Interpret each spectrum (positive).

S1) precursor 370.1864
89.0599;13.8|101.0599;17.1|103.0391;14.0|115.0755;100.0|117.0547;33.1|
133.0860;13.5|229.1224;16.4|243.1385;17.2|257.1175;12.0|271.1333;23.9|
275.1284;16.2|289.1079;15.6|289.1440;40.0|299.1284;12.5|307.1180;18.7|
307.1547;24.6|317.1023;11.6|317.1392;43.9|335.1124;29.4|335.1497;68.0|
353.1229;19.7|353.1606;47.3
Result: Likely formula C18H24O7 ([M+NH4]+, ion C18H28NO7+). Elutes at 5.1 min.
Peak assignments: 353.1606 = C18H25O7+ (NH3 lost); 335.1497 = C18H23O6+ (H2O + NH3 lost); 317.1392 = C18H21O5+ (2 H2O + NH3 lost); 307.1547 = C17H23O5+ (CH5NO2 lost); 307.1180 = C16H19O6+ (C2H9NO lost); 299.1284 = C18H19O4+ (H9NO3 lost); 289.1440 = C17H21O4+ (CH7NO3 lost); 289.1079 = C16H17O5+ (C2H11NO2 lost); 275.1284 = C16H19O4+ (C2H9NO3 lost); 271.1333 = C17H19O3+ (CH9NO4 lost); 257.1175 = C16H17O3+; 243.1385 = C16H19O2+; 229.1224 = C15H17O2+; 133.0860 = C6H13O3+; 117.0547 = C5H9O3+; 115.0755 = C6H11O2+; 103.0391 = C4H7O3+; 101.0599 = C5H9O2+; 89.0599 = C4H9O2+

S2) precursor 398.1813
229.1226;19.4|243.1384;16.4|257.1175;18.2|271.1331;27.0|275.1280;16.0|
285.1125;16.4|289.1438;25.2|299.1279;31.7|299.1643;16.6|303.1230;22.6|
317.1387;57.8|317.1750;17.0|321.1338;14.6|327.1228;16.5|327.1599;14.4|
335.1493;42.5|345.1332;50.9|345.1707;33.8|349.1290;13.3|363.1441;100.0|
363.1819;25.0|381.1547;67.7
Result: Likely formula C19H24O8 ([M+NH4]+, ion C19H28NO8+). Elutes at 5.1 min.
Peak assignments: 381.1547 = C19H25O8+ (NH3 lost); 363.1441 = C19H23O7+ (H2O + NH3 lost); 349.1290 = C18H21O7+ (CH7NO lost); 345.1332 = C19H21O6+ (2 H2O + NH3 lost); 335.1493 = C18H23O6+ (CH5NO2 lost); 327.1228 = C19H19O5+ (H9NO3 lost); 321.1338 = C17H21O6+ (C2H7NO2 lost); 317.1387 = C18H21O5+ (CH7NO3 lost); 303.1230 = C17H19O5+ (C2H9NO3 lost); 299.1279 = C18H19O4+ (CH9NO4 lost); 289.1438 = C17H21O4+; 285.1125 = C17H17O4+; 275.1280 = C16H19O4+; 271.1331 = C17H19O3+; 257.1175 = C16H17O3+; 243.1384 = C16H19O2+; 229.1226 = C15H17O2+

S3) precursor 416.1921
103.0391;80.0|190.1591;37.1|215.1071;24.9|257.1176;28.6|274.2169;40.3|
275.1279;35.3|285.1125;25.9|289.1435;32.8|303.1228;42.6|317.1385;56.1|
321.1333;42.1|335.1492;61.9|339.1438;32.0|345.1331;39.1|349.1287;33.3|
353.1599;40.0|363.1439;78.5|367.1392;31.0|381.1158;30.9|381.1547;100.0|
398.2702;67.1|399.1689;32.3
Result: Ion formula C19H30NO9+; adduct and structure open. Elutes at 5.1 min.
Peak assignments: 381.1547 = C19H25O8+ (H2O + NH3 lost); 367.1392 = C18H23O8+ (CH7NO lost); 363.1439 = C19H23O7+ (2 H2O + NH3 lost); 353.1599 = C18H25O7+ (CH5NO2 lost); 349.1287 = C18H21O7+ (CH9NO2 lost); 345.1331 = C19H21O6+ (H9NO3 lost); 339.1438 = C17H23O7+ (C2H7NO2 lost); 335.1492 = C18H23O6+ (CH7NO3 lost); 321.1333 = C17H21O6+ (C2H9NO3 lost); 317.1385 = C18H21O5+ (CH9NO4 lost); 303.1228 = C17H19O5+; 289.1435 = C17H21O4+; 285.1125 = C17H17O4+; 275.1279 = C16H19O4+; 257.1176 = C16H17O3+; 215.1071 = C14H15O2+; 190.1591 = C13H20N+; 103.0391 = C4H7O3+

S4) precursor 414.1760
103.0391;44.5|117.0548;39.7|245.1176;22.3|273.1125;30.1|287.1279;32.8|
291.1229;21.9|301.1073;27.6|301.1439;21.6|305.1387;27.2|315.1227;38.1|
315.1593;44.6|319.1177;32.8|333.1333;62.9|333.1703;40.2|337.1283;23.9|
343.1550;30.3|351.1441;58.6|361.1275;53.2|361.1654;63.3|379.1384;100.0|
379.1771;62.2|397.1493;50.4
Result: Likely formula C19H24O9 ([M+NH4]+, ion C19H28NO9+). Elutes at 5.1 min.
Peak assignments: 397.1493 = C19H25O9+ (NH3 lost); 379.1384 = C19H23O8+ (H2O + NH3 lost); 361.1275 = C19H21O7+ (2 H2O + NH3 lost); 351.1441 = C18H23O7+ (CH5NO2 lost); 337.1283 = C17H21O7+ (C2H7NO2 lost); 333.1333 = C18H21O6+ (CH7NO3 lost); 319.1177 = C17H19O6+ (C2H9NO3 lost); 315.1227 = C18H19O5+ (CH9NO4 lost); 305.1387 = C17H21O5+; 301.1439 = C18H21O4+; 301.1073 = C17H17O5+; 291.1229 = C16H19O5+; 287.1279 = C17H19O4+; 273.1125 = C16H17O4+; 245.1176 = C15H17O3+; 117.0548 = C5H9O3+; 103.0391 = C4H7O3+

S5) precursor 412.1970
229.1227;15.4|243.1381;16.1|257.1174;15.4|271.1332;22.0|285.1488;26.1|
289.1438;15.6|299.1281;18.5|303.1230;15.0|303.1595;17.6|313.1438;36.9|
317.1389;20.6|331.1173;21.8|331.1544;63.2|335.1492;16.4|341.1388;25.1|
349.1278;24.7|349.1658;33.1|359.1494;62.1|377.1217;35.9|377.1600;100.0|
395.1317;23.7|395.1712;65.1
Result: Likely formula C20H26O8 ([M+NH4]+, ion C20H30NO8+). Elutes at 5.1 min.
Peak assignments: 395.1712 = C20H27O8+ (NH3 lost); 377.1600 = C20H25O7+ (H2O + NH3 lost); 359.1494 = C20H23O6+ (2 H2O + NH3 lost); 349.1658 = C19H25O6+ (CH5NO2 lost); 349.1278 = C18H21O7+ (C2H9NO lost); 341.1388 = C20H21O5+ (H9NO3 lost); 335.1492 = C18H23O6+ (C2H7NO2 lost); 331.1544 = C19H23O5+ (CH7NO3 lost); 331.1173 = C18H19O6+ (C2H11NO2 lost); 317.1389 = C18H21O5+ (C2H9NO3 lost); 313.1438 = C19H21O4+ (CH9NO4 lost); 303.1595 = C18H23O4+; 303.1230 = C17H19O5+; 299.1281 = C18H19O4+; 289.1438 = C17H21O4+; 285.1488 = C18H21O3+; 271.1332 = C17H19O3+; 243.1381 = C16H19O2+; 229.1227 = C15H17O2+

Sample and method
Source given for the study: Ocean Environmental Samples
Mass spectrometer: Q Exactive
Sample: method: Q Exactive
Data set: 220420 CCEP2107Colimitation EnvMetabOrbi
Tags: Ocean
